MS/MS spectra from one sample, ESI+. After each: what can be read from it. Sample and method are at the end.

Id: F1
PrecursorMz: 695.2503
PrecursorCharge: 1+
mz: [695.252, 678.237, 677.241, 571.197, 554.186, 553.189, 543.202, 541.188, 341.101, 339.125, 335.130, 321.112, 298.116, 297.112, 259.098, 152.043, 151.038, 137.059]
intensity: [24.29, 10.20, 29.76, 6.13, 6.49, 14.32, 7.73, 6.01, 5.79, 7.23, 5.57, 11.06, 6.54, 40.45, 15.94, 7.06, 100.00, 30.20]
label: ["C40H39O11+ precursor", null, null, "C33H31O9+", null, null, "C32H31O8+", null, "C19H17O6+", null, null, "C20H17O4+", null, "C18H17O4+", null, null, "C8H7O3+", "C8H9O2+"]
-> Ion formula C40H39O11+; adduct and structure open. Eluted at 3.4 min.

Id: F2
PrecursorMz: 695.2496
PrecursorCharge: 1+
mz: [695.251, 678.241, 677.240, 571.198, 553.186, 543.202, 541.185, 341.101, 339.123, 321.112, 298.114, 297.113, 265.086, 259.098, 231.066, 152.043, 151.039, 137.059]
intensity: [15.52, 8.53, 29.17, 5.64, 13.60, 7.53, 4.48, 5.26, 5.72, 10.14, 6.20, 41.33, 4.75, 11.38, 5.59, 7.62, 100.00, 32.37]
label: ["C40H39O11+ precursor", null, "C40H37O10+ loss of H2O", "C33H31O9+", "C33H29O8+", "C32H31O8+", "C32H29O8+", "C19H17O6+", "C20H19O5+", "C20H17O4+", null, "C18H17O4+", "C17H13O3+", null, null, null, "C8H7O3+", "C8H9O2+"]
-> Ion formula C40H39O11+; adduct and structure open. Eluted at 3.4 min.

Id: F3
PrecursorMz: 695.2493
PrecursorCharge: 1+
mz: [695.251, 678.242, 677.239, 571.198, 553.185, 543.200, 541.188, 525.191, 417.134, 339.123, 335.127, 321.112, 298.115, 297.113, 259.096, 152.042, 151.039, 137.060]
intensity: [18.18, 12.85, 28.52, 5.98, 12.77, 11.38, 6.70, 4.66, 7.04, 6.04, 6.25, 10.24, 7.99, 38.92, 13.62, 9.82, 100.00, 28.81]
label: ["C40H39O11+ precursor", null, "C40H37O10+ loss of H2O", "C33H31O9+", "C33H29O8+", "C32H31O8+", "C32H29O8+", "C32H29O7+", "C25H21O6+", "C20H19O5+", "C21H19O4+", "C20H17O4+", null, null, "C15H15O4+", null, "C8H7O3+", "C8H9O2+"]
-> Ion formula C40H39O11+; adduct and structure open. Eluted at 3.4 min.

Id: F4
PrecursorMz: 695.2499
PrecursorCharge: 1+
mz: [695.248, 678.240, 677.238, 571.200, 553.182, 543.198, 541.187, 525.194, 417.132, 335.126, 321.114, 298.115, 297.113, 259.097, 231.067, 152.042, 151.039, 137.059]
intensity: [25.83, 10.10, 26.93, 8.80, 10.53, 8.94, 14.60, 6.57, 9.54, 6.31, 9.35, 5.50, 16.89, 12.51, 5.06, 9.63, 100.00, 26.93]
label: ["C40H39O11+ precursor", null, "C40H37O10+ loss of H2O", null, null, null, "C32H29O8+", null, "C25H21O6+", null, null, null, "C18H17O4+", "C15H15O4+", null, null, "C8H7O3+", "C8H9O2+"]
-> Ion formula C40H39O11+; adduct and structure open. Eluted at 3.4 min.

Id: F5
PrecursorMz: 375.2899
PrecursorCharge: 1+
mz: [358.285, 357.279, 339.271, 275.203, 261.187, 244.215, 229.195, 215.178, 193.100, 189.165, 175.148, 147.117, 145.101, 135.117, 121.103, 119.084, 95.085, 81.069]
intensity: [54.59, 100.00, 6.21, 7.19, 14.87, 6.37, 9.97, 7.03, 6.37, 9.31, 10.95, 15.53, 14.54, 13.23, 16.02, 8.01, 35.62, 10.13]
label: ["C24H38O2+•", "C24H37O2+ loss of H2O", null, null, null, null, "C17H25+", null, null, null, "C13H19+", "C11H15+", "C11H13+", "C10H15+", null, null, "C7H11+", "C6H9+"]
-> Ion formula C24H39O3+; adduct and structure open. Eluted at 3.8 min.

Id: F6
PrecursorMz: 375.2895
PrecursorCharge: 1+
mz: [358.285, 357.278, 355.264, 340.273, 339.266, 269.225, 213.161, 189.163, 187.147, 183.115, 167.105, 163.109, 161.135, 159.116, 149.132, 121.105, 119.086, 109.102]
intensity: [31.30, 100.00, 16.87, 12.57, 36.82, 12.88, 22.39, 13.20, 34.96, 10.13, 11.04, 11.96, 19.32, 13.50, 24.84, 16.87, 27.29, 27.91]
label: ["C24H38O2+•", "C24H37O2+ loss of H2O", null, null, null, null, null, null, "C14H19+", null, null, null, null, "C12H15+", "C11H17+", null, "C9H11+", "C8H13+"]
-> Ion formula C24H39O3+; adduct and structure open. Class: Steroids and steroid derivatives. Eluted at 3.8 min.

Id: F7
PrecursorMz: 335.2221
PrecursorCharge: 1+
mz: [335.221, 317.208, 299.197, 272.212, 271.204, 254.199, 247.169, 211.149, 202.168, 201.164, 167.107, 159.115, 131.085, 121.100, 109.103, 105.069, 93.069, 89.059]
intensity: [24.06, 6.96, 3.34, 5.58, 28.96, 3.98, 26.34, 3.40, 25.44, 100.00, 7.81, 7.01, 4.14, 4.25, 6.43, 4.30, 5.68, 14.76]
label: ["C20H31O4+ precursor", null, null, null, null, null, "C16H23O2+ loss of C4H8O2", null, null, "C15H21+", "C10H15O2+", null, "C10H11+", null, null, "C8H9+", "C7H9+", null]
-> Ion C20H31O4+, likely [M+H]+ of C20H30O4; structure open. Eluted at 3.8 min.
Possible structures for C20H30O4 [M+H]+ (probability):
  CC(C)C1(O)C=C2C(=O)CC3C(C)(C(=O)O)CCCC3(C)C2CC1: 0.08
  CC1(C(=O)O)CCCC2(C)C3CC4OC(C)(C)C4(O)C=C3CCC12: 0.04
  other: 0.88

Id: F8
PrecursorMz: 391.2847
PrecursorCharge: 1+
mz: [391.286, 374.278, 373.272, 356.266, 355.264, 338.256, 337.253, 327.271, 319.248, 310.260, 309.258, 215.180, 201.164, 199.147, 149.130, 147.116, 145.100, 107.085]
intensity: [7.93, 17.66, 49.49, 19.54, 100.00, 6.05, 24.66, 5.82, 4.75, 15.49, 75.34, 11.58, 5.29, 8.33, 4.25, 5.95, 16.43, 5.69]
label: ["C24H39O4+ precursor", null, null, null, "C24H35O2+ loss of 2 H2O", null, "C24H33O+ loss of 3 H2O", null, null, null, "C23H33+ loss of CH6O4", "C16H23+", "C15H21+", "C15H19+", null, null, "C11H13+", null]
-> Level 2: 12-Ketolithocholic acid | C24H38O4 | [M+H]+ | CC(CCC(=O)O)C1CCC2C3CCC4CC(O)CCC4(C)C3CC(=O)C12C. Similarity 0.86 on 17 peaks. Eluted at 3.9 min.

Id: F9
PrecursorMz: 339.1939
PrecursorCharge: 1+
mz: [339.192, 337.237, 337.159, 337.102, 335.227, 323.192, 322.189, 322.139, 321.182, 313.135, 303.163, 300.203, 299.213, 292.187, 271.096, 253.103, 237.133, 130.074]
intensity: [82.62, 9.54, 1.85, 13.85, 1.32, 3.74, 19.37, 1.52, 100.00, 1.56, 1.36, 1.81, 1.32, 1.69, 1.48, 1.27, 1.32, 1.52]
label: ["C20H28NaO3+ precursor", null, null, null, null, null, null, null, "C20H26NaO2+ loss of H2O", null, null, null, null, null, null, null, null, null]
-> Ion formula C20H28NaO3+; adduct and structure open. Eluted at 4.3 min.
Possible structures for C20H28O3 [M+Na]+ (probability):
  CC(C)(O)c1ccc2c(c1)CCC1C(C)(C(=O)O)CCCC21C: 0.26
  CC(C)c1ccc2c(c1)C(O)CC1C(C)(C(=O)O)CCCC21C: 0.15
  other: 0.59

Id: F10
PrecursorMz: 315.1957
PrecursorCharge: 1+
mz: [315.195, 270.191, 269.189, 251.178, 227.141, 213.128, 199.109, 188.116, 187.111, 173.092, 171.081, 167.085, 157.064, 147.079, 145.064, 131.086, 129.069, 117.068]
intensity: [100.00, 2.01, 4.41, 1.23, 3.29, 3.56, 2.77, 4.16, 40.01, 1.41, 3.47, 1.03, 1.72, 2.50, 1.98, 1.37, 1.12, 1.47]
label: ["C20H27O3+ precursor", null, "C19H25O+ loss of CH2O2", null, null, "C15H17O+", null, null, null, null, "C12H11O+", null, null, null, "C10H9O+", "C10H11+", "C10H9+", null]
-> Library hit: 1,4a-dimethyl-9-oxo-7-propan-2-yl-3,4,10,10a-tetrahydro-2H-phenanthrene-1-carboxylic acid; C20H26O3; [M+H]+; CC(C)c1ccc2c(c1)C(=O)CC1C(C)(C(=O)O)CCCC21C. Eluted at 4.5 min.

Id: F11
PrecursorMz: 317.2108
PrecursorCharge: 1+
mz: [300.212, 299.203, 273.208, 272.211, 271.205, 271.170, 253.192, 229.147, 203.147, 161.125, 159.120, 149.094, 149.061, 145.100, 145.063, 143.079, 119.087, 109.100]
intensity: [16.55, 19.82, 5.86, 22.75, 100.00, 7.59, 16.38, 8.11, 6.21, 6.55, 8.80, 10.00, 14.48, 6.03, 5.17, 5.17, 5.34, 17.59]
label: [null, null, null, null, "C19H27O+ loss of CH2O2", "C18H23O2+ loss of C2H6O", null, null, null, null, null, null, null, "C11H13+", null, null, null, "C8H13+"]
-> Ion formula C20H29O3+; adduct and structure open. Eluted at 4.6 min.

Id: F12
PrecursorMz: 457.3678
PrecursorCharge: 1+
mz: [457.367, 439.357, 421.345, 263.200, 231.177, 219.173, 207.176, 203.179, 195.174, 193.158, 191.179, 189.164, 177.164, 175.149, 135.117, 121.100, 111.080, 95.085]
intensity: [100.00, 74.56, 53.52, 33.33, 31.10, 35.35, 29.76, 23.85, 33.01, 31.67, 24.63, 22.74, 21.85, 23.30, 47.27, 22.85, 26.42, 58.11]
label: ["C30H49O3+ precursor", "C30H47O2+ loss of H2O", "C30H45O+ loss of 2 H2O", null, null, "C15H23O+", null, "C15H23+", null, null, "C14H23+", "C14H21+", "C13H21+", "C13H19+", "C10H15+", "C9H13+", null, "C7H11+"]
-> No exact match. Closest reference: Protopanaxadiol, CC(C)=CCCC(C)(O)C1CCC2(C)C1C(O)CC1C3(C)CCC(O)C(C)(C)C3CCC12C ([M+H-H2O]+ 443.3884), shifted by +13.9793 (+O -H2). Ion formula C30H49O3+. The formula is firmer than the structure. Eluted at 4.7 min.

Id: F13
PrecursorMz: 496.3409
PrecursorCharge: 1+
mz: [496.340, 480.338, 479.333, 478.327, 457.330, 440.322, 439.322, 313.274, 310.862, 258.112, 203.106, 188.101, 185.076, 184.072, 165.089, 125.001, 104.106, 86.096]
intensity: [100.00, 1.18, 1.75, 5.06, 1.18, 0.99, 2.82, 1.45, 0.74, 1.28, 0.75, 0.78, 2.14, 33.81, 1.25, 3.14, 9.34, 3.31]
label: ["C24H51NO7P+ precursor", null, null, null, null, null, null, "C19H37O3+", null, null, null, null, null, "C5H15NO4P+", null, "C2H6O4P+", "C5H14NO+", "C5H12N+"]
-> lysophosphatidylcholine; LPC 16:0; C24H50NO7P; [M+H]+. Eluted at 4.8 min.

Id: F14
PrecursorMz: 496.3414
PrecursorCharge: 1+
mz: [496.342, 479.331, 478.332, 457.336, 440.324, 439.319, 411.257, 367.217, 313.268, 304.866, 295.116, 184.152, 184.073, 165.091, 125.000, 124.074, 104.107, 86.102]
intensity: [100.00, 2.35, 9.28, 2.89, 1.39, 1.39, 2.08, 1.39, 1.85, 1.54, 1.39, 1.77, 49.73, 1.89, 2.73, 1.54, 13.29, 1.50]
label: ["C24H51NO7P+ precursor", null, null, null, null, null, null, null, null, null, null, null, "C5H15NO4P+", null, "C2H6O4P+", null, "C5H14NO+", null]
-> Ion formula C24H51NO7P+; adduct and structure open. Eluted at 4.8 min.

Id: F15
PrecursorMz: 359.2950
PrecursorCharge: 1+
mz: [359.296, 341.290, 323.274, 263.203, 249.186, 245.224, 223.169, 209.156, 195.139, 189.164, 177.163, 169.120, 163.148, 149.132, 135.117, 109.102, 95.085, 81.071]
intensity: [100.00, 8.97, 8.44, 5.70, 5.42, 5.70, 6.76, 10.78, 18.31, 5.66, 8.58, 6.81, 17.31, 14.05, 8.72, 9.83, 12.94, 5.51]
label: ["C24H39O2+ precursor", null, "C24H35+ loss of 2 H2O", null, "C16H25O2+", null, "C14H23O2+", null, "C12H19O2+", "C14H21+", "C13H21+", null, "C12H19+", "C11H17+", "C10H15+", "C8H13+", "C7H11+", "C6H9+"]
-> Ion formula C24H39O2+; adduct and structure open. Eluted at 5.2 min.

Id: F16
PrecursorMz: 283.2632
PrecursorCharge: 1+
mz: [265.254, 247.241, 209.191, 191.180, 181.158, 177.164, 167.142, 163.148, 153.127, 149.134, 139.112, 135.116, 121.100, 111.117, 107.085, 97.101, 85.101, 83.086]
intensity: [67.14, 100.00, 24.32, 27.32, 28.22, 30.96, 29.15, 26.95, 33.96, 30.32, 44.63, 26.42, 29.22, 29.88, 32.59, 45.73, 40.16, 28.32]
label: [null, "C18H31+ loss of 2 H2O", "C14H25O+ loss of C4H10O", null, "C12H21O+", null, null, null, "C10H17O+", null, "C9H15O+", "C10H15+", "C9H13+", "C8H15+", "C8H11+", "C7H13+", "C6H13+", "C6H11+"]
-> Ion formula C18H35O2+; adduct and structure open. Eluted at 5.4 min.

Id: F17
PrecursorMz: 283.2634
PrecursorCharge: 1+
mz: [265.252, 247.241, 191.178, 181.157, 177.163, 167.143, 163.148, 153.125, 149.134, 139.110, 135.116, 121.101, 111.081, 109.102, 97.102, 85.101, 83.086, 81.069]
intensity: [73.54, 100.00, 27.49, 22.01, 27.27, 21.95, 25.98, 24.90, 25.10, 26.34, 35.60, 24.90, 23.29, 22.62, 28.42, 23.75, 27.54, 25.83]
label: ["C18H33O+ loss of H2O", "C18H31+ loss of 2 H2O", null, null, null, "C11H19O+", null, null, null, null, "C10H15+", "C9H13+", "C7H11O+", "C8H13+", "C7H13+", "C6H13+", "C6H11+", "C6H9+"]
-> Ion formula C18H35O2+; adduct and structure open. Eluted at 5.4 min.

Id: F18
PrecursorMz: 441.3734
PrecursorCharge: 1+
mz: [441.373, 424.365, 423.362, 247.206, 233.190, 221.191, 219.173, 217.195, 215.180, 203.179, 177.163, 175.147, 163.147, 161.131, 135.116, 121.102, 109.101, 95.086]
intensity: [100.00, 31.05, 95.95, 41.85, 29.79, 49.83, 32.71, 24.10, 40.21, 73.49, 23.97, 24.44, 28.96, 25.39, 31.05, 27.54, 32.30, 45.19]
label: ["C30H49O2+ precursor", null, "C30H47O+ loss of H2O", "C17H27O+", "C16H25O+", "C15H25O+", null, "C16H25+", "C16H23+", "C15H23+", "C13H21+", "C13H19+", null, null, "C10H15+", "C9H13+", "C8H13+", "C7H11+"]
-> Ion formula C30H49O2+; adduct and structure open. Eluted at 5.6 min.

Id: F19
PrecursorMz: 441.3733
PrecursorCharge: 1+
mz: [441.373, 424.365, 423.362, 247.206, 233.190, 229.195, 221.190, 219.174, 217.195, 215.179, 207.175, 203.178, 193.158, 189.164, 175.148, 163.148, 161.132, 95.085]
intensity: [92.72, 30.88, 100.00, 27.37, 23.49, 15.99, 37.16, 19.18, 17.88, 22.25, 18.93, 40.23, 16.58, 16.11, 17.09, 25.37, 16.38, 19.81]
label: ["C30H49O2+ precursor", null, "C30H47O+ loss of H2O", "C17H27O+", "C16H25O+", "C17H25+", "C15H25O+", "C15H23O+", "C16H25+", "C16H23+", "C14H23O+", "C15H23+", "C13H21O+", "C14H21+", "C13H19+", "C12H19+", "C12H17+", "C7H11+"]
-> Ion formula C30H49O2+; adduct and structure open. Eluted at 5.6 min.

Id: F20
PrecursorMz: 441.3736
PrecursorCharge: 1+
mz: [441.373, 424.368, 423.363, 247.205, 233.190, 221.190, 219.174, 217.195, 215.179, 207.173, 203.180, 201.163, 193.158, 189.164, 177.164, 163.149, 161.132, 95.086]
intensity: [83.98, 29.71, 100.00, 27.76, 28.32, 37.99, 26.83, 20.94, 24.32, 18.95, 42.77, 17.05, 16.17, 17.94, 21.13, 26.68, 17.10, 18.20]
label: ["C30H49O2+ precursor", null, "C30H47O+ loss of H2O", "C17H27O+", "C16H25O+", "C15H25O+", "C15H23O+", "C16H25+", "C16H23+", null, "C15H23+", "C15H21+", null, "C14H21+", "C13H21+", "C12H19+", "C12H17+", "C7H11+"]
-> C30H48O2, [M+H]+: Soyaspongenol C or an isomer (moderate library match). CC1(C)C=CC2(C)CCC3(C)C(=CCC4C5(C)CCC(O)C(C)(CO)C5CCC43C)C2C1. Eluted at 5.6 min.

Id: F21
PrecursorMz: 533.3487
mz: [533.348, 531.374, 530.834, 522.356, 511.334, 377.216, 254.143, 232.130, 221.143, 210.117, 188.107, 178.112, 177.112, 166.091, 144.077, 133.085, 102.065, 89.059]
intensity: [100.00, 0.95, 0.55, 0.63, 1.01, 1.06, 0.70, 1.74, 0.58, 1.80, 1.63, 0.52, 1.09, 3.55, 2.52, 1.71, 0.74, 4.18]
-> No annotation. Eluted at 6.6 min.

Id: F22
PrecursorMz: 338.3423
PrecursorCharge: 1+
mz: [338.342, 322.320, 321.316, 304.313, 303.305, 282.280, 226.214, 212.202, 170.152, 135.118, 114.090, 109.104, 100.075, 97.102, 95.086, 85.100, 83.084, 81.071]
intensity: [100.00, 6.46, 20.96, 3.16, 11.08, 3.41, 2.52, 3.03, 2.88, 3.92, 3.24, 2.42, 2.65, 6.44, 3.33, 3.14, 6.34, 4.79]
label: ["C22H44NO+ precursor", null, "C22H41O+ loss of NH3", null, "C22H39+ loss of H2O + NH3", "C18H36NO+ loss of C4H8", null, "C13H26NO+", null, null, "C6H12NO+", null, "C5H10NO+", null, "C7H11+", null, null, "C6H9+"]
-> Ion C22H44NO+, likely [M+H]+ of C22H43NO; structure open. Class: Fatty Acyls. Eluted at 7.8 min.

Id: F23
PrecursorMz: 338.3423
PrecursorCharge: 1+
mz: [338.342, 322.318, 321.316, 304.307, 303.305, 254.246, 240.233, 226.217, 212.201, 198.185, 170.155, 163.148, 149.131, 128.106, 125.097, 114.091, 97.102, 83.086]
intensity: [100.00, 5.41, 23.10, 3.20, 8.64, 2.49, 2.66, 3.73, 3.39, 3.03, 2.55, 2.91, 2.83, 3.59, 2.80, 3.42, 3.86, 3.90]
label: ["C22H44NO+ precursor", null, "C22H41O+ loss of NH3", null, "C22H39+ loss of H2O + NH3", null, null, "C14H28NO+", "C13H26NO+", "C12H24NO+", "C10H20NO+", "C12H19+", null, "C7H14NO+", "C8H13O+", "C6H12NO+", "C7H13+", "C6H11+"]
-> Ion C22H44NO+, likely [M+H]+ of C22H43NO; structure open. Class: Fatty Acyls. Eluted at 7.8 min.
